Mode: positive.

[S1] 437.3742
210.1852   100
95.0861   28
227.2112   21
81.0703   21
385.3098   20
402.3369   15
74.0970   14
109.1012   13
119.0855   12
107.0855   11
Composition C26H49N2O3+; not identified further. (p = 0.93). RT 10.0 min.
Peak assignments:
- 74.0970: C4H12N+
- 81.0703: C6H9+
- 95.0861: C7H11+
- 107.0855: C8H11+
- 109.1012: C8H13+
- 119.0855: C9H11+
- 210.1852: C13H24NO+

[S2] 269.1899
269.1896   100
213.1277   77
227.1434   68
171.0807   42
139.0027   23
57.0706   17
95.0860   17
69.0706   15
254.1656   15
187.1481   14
Composition C19H25O+; not identified further. (p = 1.00). RT 10.5 min.
Peak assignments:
- 57.0706: C4H9+
- 69.0706: C5H9+
- 95.0860: C7H11+
- 171.0807: C12H11O+ (C7H14 lost)
- 187.1481: C14H19+ (C5H6O lost)
- 213.1277: C15H17O+ (C4H8 lost)
- 227.1434: C16H19O+ (C3H6 lost)
- 269.1896: C19H25O+ precursor

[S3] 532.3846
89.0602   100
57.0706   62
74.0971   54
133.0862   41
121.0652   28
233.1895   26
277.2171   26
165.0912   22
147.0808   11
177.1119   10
Composition C28H54NO8+; not identified further. Likely class: Benzene and substituted derivatives. (p = 1.00). RT 10.0 min.
Peak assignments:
- 57.0706: C4H9+
- 121.0652: C8H9O+
- 147.0808: C10H11O+
- 165.0912: C10H13O2+
- 277.2171: C18H29O2+

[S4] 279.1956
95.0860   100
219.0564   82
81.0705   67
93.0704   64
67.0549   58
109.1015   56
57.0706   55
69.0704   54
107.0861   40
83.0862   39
Composition C17H27O3+; not identified further. (p = 0.99). RT 9.8 min.
Peak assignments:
- 57.0706: C4H9+
- 67.0549: C5H7+
- 69.0704: C5H9+
- 81.0705: C6H9+
- 83.0862: C6H11+
- 93.0704: C7H9+
- 95.0860: C7H11+
- 107.0861: C8H11+
- 109.1015: C8H13+

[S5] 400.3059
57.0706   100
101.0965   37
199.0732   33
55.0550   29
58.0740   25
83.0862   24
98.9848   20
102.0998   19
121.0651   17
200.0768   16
Likely formula C22H38O5 ([M+NH4]+, ion C22H42NO5+). Likely class: Benzene and substituted derivatives. (p = 0.97). RT 10.1 min.
Structure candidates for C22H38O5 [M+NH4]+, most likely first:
- Triton X-45(n=4), CC(C)(C)CC(C)(C)c1ccc(OCCOCCOCCOCCO)cc1: 44%
- other: 56%
Peak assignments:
- 55.0550: C4H7+
- 57.0706: C4H9+
- 83.0862: C6H11+
- 101.0965: C6H13O+
- 121.0651: C8H9O+

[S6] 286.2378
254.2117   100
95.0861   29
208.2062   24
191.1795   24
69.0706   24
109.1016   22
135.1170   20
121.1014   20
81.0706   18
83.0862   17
Likely formula C16H31NO3 ([M+H]+, ion C16H32NO3+). (p = 0.97). RT 9.6 min.
Peak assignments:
- 69.0706: C5H9+
- 81.0706: C6H9+
- 83.0862: C6H11+
- 95.0861: C7H11+
- 109.1016: C8H13+
- 121.1014: C9H13+
- 135.1170: C10H15+
- 191.1795: C14H23+ (C2H9NO3 lost)
- 208.2062: C14H26N+ (C2H6O3 lost)
- 254.2117: C15H28NO2+ (CH4O lost)

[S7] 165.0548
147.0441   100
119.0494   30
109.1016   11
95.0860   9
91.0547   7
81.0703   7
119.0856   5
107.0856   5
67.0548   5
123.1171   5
Composition C9H9O3+; not identified further. May be an in-source fragment. (p = 1.00). RT 9.7 min.
Peak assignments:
- 67.0548: C5H7+ (C4H2O3 lost)
- 81.0703: C6H9+ (C3O3 lost)
- 91.0547: C7H7+ (C2H2O3 lost)
- 119.0494: C8H7O+ (CH2O2 lost)
- 147.0441: C9H7O2+ (H2O lost)

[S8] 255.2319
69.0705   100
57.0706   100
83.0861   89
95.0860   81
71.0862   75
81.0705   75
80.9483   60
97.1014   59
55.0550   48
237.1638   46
Composition C16H31O2+; not identified further. Likely class: Fatty Acyls. (p = 1.00). RT 9.8 min.
Peak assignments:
- 55.0550: C4H7+
- 57.0706: C4H9+
- 69.0705: C5H9+
- 71.0862: C5H11+
- 81.0705: C6H9+
- 83.0861: C6H11+
- 95.0860: C7H11+
- 97.1014: C7H13+

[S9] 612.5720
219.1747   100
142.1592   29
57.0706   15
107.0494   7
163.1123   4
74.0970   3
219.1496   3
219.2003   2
Formula only (level 4): ion C41H74NO2+; adduct uncertain. RT 12.5 min.
Peak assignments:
- 57.0706: C4H9+
- 107.0494: C7H7O+
- 142.1592: C9H20N+
- 219.1747: C15H23O+

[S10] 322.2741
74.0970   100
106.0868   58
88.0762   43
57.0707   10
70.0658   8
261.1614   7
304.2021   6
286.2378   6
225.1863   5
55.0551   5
Composition C20H36NO2+; not identified further. (p = 0.99). RT 9.5 min.
Peak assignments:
- 55.0551: C4H7+
- 57.0707: C4H9+
- 70.0658: C4H8N+
- 74.0970: C4H12N+
- 88.0762: C4H10NO+
- 106.0868: C4H12NO2+
- 225.1863: C14H25O2+ (C6H11N lost)

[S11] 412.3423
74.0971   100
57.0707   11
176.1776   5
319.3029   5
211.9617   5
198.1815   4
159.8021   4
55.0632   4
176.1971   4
Composition C24H46NO4+; not identified further. (p = 0.92). RT 10.1 min.
Peak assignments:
- 57.0707: C4H9+
- 74.0971: C4H12N+

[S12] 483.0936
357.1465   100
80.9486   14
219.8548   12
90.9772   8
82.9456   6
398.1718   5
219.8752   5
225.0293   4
Unassigned. RT 12.4 min.

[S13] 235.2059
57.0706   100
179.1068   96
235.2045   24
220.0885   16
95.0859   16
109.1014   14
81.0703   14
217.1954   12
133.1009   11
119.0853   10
Composition C16H27O+; not identified further. (p = 0.99). RT 10.2 min.
Peak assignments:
- 57.0706: C4H9+
- 81.0703: C6H9+
- 95.0859: C7H11+
- 109.1014: C8H13+
- 119.0853: C9H11+
- 133.1009: C10H13+
- 217.1954: C16H25+ (H2O lost)
- 235.2045: C16H27O+ precursor

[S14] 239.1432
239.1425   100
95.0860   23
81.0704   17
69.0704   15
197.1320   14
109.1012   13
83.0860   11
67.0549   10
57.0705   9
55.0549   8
Composition C17H19O+; not identified further. (p = 0.98). RT 9.6 min.
Peak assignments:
- 55.0549: C4H7+
- 57.0705: C4H9+
- 67.0549: C5H7+
- 69.0704: C5H9+
- 81.0704: C6H9+
- 83.0860: C6H11+
- 95.0860: C7H11+
- 109.1012: C8H13+
- 239.1425: C17H19O+ precursor

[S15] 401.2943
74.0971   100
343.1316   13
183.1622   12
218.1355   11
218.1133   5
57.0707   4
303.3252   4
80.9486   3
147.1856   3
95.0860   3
Unknown. RT 9.7 min.

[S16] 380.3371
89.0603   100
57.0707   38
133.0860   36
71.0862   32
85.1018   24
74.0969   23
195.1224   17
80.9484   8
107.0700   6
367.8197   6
Composition C20H46NO5+; not identified further. Likely class: Organooxygen compounds. (p = 1.00). RT 10.5 min.
Peak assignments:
- 57.0707: C4H9+
- 71.0862: C5H11+
- 85.1018: C6H13+
- 107.0700: C4H11O3+

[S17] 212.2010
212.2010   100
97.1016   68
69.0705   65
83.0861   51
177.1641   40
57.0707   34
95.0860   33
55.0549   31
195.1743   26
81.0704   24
Composition C13H26NO+; not identified further. (p = 1.00). RT 9.6 min.
Peak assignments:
- 55.0549: C4H7+
- 57.0707: C4H9+
- 69.0705: C5H9+
- 81.0704: C6H9+
- 83.0861: C6H11+
- 95.0860: C7H11+
- 97.1016: C7H13+
- 177.1641: C13H21+ (H2O + NH3 lost)
- 195.1743: C13H23O+ (NH3 lost)
- 212.2010: C13H26NO+ precursor

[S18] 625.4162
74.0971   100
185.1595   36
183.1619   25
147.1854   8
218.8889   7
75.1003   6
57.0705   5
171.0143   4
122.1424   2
No annotation. RT 11.3 min.

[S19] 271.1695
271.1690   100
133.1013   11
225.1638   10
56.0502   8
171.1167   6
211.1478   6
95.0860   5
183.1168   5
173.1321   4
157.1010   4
Composition C18H23O2+; not identified further. (p = 1.00). RT 10.1 min.
Peak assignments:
- 95.0860: C7H11+
- 133.1013: C10H13+
- 157.1010: C12H13+
- 171.1167: C13H15+
- 173.1321: C13H17+ (C5H6O2 lost)
- 183.1168: C14H15+ (C4H8O2 lost)
- 225.1638: C17H21+ (CH2O2 lost)
- 271.1690: C18H23O2+ precursor

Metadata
Source given for the study: environmental samples
Mass spectrometer: Q Exactive HF
Preparation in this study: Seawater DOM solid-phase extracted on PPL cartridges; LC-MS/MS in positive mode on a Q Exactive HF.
Setting: ocean cast 12
Method: LC-MS/MS positive mode, Q Exactive HF
Material: seawater dissolved organic matter
Extract: PPL solid-phase extraction
Data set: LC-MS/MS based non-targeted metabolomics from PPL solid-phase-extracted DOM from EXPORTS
